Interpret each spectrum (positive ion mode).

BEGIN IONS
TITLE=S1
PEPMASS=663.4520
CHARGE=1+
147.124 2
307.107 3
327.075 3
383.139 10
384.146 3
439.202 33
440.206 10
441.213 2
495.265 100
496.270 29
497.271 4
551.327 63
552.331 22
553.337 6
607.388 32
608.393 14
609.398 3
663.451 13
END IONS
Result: Level 2: Tris(2,4-di-tert-butylphenyl)phosphate | C42H63O4P | [M+H]+ | CC(C)(C)c1ccc(OP(=O)(Oc2ccc(C(C)(C)C)cc2C(C)(C)C)Oc2ccc(C(C)(C)C)cc2C(C)(C)C)c(C(C)(C)C)c1. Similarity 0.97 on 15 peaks. It comes off at 9.8 min.
Peaks:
- 327.075 = C18H16O4P+
- 383.139 = C22H24O4P+
- 439.202 = C26H32O4P+
- 495.265 = C30H40O4P+ (C12H24 lost)
- 551.327 = C34H48O4P+ (C8H16 lost)
- 607.388 = C38H56O4P+ (C4H8 lost)
- 663.451 = precursor

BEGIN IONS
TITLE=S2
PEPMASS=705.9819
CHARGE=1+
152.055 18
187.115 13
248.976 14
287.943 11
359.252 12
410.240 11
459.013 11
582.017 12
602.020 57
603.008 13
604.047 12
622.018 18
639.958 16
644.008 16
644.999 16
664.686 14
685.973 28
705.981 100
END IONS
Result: Formula only (level 4): C19H22FNO20S2, [M+K]+. It comes off at 1.1 min.
Peaks:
- 187.115 = C10H19OS+
- 602.020 = C17H22FKNO17S+ (C2O3S lost)
- 604.047 = C18H22NO20S+ (CFKS lost)
- 622.018 = C18H21FNO18S2+ (CHKO2 lost)
- 685.973 = C19H21KNO20S2+ (HF lost)
- 705.981 = precursor

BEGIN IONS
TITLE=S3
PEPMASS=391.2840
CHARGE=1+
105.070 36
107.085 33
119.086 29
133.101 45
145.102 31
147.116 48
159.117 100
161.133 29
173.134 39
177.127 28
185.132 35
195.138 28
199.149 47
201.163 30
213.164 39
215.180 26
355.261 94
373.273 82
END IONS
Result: Likely formula C24H38O4 ([M+H]+, ion C24H39O4+). Likely class: Steroids and steroid derivatives. It comes off at 5.8 min.
Peaks:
- 105.070 = C8H9+
- 107.085 = C8H11+
- 119.086 = C9H11+
- 133.101 = C10H13+
- 145.102 = C11H13+
- 147.116 = C11H15+
- 159.117 = C12H15+
- 161.133 = C12H17+
- 177.127 = C12H17O+
- 185.132 = C14H17+
- 195.138 = C12H19O2+ (C12H20O2 lost)
- 199.149 = C15H19+ (C9H20O4 lost)
- 201.163 = C15H21+ (C9H18O4 lost)
- 213.164 = C16H21+ (C8H18O4 lost)
- 215.180 = C16H23+ (C8H16O4 lost)
- 355.261 = C24H35O2+ (2 H2O lost)
- 373.273 = C24H37O3+ (H2O lost)
Candidates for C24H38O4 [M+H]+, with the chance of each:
- CC(CCC(=O)O)C1CCC2C3CC(=O)C4CC(O)CCC4(C)C3CCC12C: 0.09
- 3beta,7beta-Dihydroxychol-5-en-24-oic Acid, CC(CCC(=O)O)C1CCC2C3C(O)C=C4CC(O)CCC4(C)C3CCC12C: 0.05
- something else: 0.86

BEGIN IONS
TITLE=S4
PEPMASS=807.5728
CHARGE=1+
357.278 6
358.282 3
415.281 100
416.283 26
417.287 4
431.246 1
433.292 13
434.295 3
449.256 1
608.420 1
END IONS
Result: The ion is C48H80NaO8+. It comes off at 6.3 min.

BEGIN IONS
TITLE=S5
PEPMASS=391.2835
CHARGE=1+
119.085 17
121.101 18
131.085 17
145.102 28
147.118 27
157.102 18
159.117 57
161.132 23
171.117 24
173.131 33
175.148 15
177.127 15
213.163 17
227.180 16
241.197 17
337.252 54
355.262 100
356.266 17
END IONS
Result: Likely formula C24H38O4 ([M+H]+, ion C24H39O4+). Likely class: Steroids and steroid derivatives. It comes off at 5.1 min.
Peaks:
- 119.085 = C9H11+
- 121.101 = C9H13+
- 131.085 = C10H11+
- 145.102 = C11H13+
- 147.118 = C11H15+
- 159.117 = C12H15+
- 161.132 = C12H17+
- 171.117 = C13H15+
- 173.131 = C13H17+
- 175.148 = C13H19+
- 177.127 = C12H17O+
- 213.163 = C16H21+ (C8H18O4 lost)
- 227.180 = C17H23+ (C7H16O4 lost)
- 337.252 = C24H33O+ (3 H2O lost)
- 355.262 = C24H35O2+ (2 H2O lost)
Candidates, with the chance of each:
- CC(CCC(=O)O)C1CCC2C3CC(=O)C4CC(O)CCC4(C)C3CCC12C as [M+H]+: 0.16
- 3beta,7beta-Dihydroxychol-5-en-24-oic Acid, CC(CCC(=O)O)C1CCC2C3C(O)C=C4CC(O)CCC4(C)C3CCC12C as [M+H]+: 0.06
- Muricholic acid, CC(CCC(=O)O)C1CCC2C3C(O)C(O)C4CC(O)CCC4(C)C3CCC12C as [M+H-H2O]+: 0.04
- 12alpha-hydroxy-3-oxo-5beta-cholan-24-oate, CC(CCC(=O)O)C1CCC2C3CCC4CC(=O)CCC4(C)C3CC(O)C12C as [M+H]+: 0.04
- something else: 0.70

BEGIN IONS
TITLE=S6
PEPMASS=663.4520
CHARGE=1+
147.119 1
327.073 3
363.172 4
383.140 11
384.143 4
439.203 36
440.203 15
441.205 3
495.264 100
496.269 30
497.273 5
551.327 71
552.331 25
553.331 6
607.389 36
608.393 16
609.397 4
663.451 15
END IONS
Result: [M+H]+, C42H63O4P, CC(C)(C)c1cc(C(C)(C)C)ccc1OP(=O)(Oc1ccc(C(C)(C)C)cc1C(C)(C)C)Oc1ccc(C(C)(C)C)cc1C(C)(C)C, Tris(2,4-di-tert-butylphenyl)phosphate [level 2]. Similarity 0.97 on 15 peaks. It comes off at 9.7 min.
Peaks:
- 383.140 = C22H24O4P+
- 439.203 = C26H32O4P+
- 495.264 = C30H40O4P+ (C12H24 lost)
- 551.327 = C34H48O4P+ (C8H16 lost)
- 607.389 = C38H56O4P+ (C4H8 lost)
- 663.451 = precursor

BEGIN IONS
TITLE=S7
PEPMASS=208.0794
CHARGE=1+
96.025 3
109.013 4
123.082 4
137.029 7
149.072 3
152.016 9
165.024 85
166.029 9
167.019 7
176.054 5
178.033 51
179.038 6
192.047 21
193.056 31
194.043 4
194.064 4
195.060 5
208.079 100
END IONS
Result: Likely formula C11H13NOS ([M+H]+, ion C11H14NOS+). It comes off at 5.5 min.
Peaks:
- 152.016 = C7H6NOS+ (C4H8 lost)
- 176.054 = C10H10NS+ (CH4O lost)
- 178.033 = C9H8NOS+ (C2H6 lost)
- 192.047 = C10H10NOS+ (CH4 lost)
- 194.064 = C10H12NOS+ (CH2 lost)
- 208.079 = precursor

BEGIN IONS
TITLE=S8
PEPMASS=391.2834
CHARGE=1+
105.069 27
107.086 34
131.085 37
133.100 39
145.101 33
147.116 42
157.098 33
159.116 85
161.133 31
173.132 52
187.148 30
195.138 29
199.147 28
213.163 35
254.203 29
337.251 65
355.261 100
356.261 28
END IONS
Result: The ion is C24H39O4+. It comes off at 5.3 min.
Peaks:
- 105.069 = C8H9+
- 107.086 = C8H11+
- 131.085 = C10H11+
- 133.100 = C10H13+
- 145.101 = C11H13+
- 147.116 = C11H15+
- 159.116 = C12H15+
- 161.133 = C12H17+
- 173.132 = C13H17+
- 187.148 = C14H19+
- 195.138 = C12H19O2+ (C12H20O2 lost)
- 199.147 = C15H19+ (C9H20O4 lost)
- 213.163 = C16H21+ (C8H18O4 lost)
- 337.251 = C24H33O+ (3 H2O lost)
- 355.261 = C24H35O2+ (2 H2O lost)

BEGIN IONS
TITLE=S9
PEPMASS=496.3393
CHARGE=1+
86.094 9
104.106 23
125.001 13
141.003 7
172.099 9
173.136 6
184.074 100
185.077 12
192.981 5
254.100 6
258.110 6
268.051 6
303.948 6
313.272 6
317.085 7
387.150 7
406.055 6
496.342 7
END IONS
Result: LPC 16:0, C24H50NO7P, [M+H]+; lysophosphatidylcholine by its class-specific fragments. It comes off at 6.7 min.
Peaks:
- 104.106 = C5H14NO+
- 125.001 = C2H6O4P+
- 313.272 = C19H37O3+ (C5H14NO4P lost)
- 496.342 = precursor

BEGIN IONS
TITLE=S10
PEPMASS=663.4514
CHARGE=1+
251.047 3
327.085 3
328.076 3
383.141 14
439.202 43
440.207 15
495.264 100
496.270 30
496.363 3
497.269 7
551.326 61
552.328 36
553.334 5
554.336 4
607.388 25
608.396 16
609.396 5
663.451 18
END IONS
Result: Tris(2,4-di-tert-butylphenyl)phosphate, C42H63O4P, [M+H]+, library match (level 2). SMILES CC(C)(C)c1ccc(OP(=O)(Oc2ccc(C(C)(C)C)cc2C(C)(C)C)Oc2ccc(C(C)(C)C)cc2C(C)(C)C)c(C(C)(C)C)c1. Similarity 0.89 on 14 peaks. It comes off at 9.6 min.
Peaks:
- 383.141 = C22H24O4P+
- 439.202 = C26H32O4P+
- 495.264 = C30H40O4P+ (C12H24 lost)
- 551.326 = C34H48O4P+ (C8H16 lost)
- 607.388 = C38H56O4P+ (C4H8 lost)
- 663.451 = precursor

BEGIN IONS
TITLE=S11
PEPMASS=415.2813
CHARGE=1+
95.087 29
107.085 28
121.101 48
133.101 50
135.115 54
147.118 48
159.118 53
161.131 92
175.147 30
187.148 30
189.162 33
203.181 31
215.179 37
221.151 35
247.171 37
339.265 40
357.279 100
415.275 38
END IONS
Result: The ion is C24H40NaO4+. It comes off at 5.6 min.
Peaks:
- 107.085 = C8H11+
- 121.101 = C9H13+
- 133.101 = C10H13+
- 147.118 = C11H15+
- 159.118 = C12H15+
- 161.131 = C12H17+
- 187.148 = C14H19+
- 215.179 = C16H23+
- 221.151 = C12H22NaO2+ (C12H18O2 lost)
- 247.171 = C16H23O2+ (C8H17NaO2 lost)
- 357.279 = C24H37O2+ (H3NaO2 lost)

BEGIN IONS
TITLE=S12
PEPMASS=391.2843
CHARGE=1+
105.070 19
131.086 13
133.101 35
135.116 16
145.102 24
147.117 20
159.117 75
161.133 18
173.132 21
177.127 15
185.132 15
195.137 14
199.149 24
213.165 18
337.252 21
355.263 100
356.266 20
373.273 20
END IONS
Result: Likely formula C24H38O4 ([M+H]+, ion C24H39O4+). It comes off at 5.8 min.
Peaks:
- 105.070 = C8H9+
- 131.086 = C10H11+
- 133.101 = C10H13+
- 135.116 = C10H15+
- 145.102 = C11H13+
- 147.117 = C11H15+
- 159.117 = C12H15+
- 161.133 = C12H17+
- 173.132 = C13H17+
- 177.127 = C12H17O+
- 185.132 = C14H17+
- 195.137 = C12H19O2+ (C12H20O2 lost)
- 199.149 = C15H19+ (C9H20O4 lost)
- 213.165 = C16H21+ (C8H18O4 lost)
- 337.252 = C24H33O+ (3 H2O lost)
- 355.263 = C24H35O2+ (2 H2O lost)
- 373.273 = C24H37O3+ (H2O lost)
Candidates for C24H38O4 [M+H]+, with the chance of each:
- CC(CCC(=O)O)C1CCC2C3CC(=O)C4CC(O)CCC4(C)C3CCC12C: 0.09
- 3beta,7beta-Dihydroxychol-5-en-24-oic Acid, CC(CCC(=O)O)C1CCC2C3C(O)C=C4CC(O)CCC4(C)C3CCC12C: 0.05
- something else: 0.86

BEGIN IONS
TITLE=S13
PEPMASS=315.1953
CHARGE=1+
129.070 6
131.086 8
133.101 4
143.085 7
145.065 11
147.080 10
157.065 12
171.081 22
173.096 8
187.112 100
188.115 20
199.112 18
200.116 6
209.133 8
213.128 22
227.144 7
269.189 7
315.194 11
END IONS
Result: C20H26O3, seen as [M+H]+. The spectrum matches 1,4a-dimethyl-9-oxo-7-propan-2-yl-3,4,10,10a-tetrahydro-2H-phenanthrene-1-carboxylic acid, CC(C)c1ccc2c(c1)C(=O)CC1C(C)(C(=O)O)CCCC21C (MSI level 2). It comes off at 6.6 min.
Peaks:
- 129.070 = C10H9+ (C10H18O3 lost)
- 131.086 = C10H11+ (C10H16O3 lost)
- 133.101 = C10H13+ (C10H14O3 lost)
- 143.085 = C11H11+ (C9H16O3 lost)
- 145.065 = C10H9O+ (C10H18O2 lost)
- 147.080 = C10H11O+ (C10H16O2 lost)
- 157.065 = C11H9O+ (C9H18O2 lost)
- 171.081 = C12H11O+ (C8H16O2 lost)
- 173.096 = C12H13O+ (C8H14O2 lost)
- 187.112 = C13H15O+ (C7H12O2 lost)
- 199.112 = C14H15O+ (C6H12O2 lost)
- 209.133 = C16H17+ (C4H10O3 lost)
- 213.128 = C15H17O+ (C5H10O2 lost)
- 227.144 = C16H19O+ (C4H8O2 lost)
- 269.189 = C19H25O+ (CH2O2 lost)
- 315.194 = precursor

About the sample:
The study covers: Homo sapiens, Rattus norvegicus
Mass spectrometer: maXis
Preparation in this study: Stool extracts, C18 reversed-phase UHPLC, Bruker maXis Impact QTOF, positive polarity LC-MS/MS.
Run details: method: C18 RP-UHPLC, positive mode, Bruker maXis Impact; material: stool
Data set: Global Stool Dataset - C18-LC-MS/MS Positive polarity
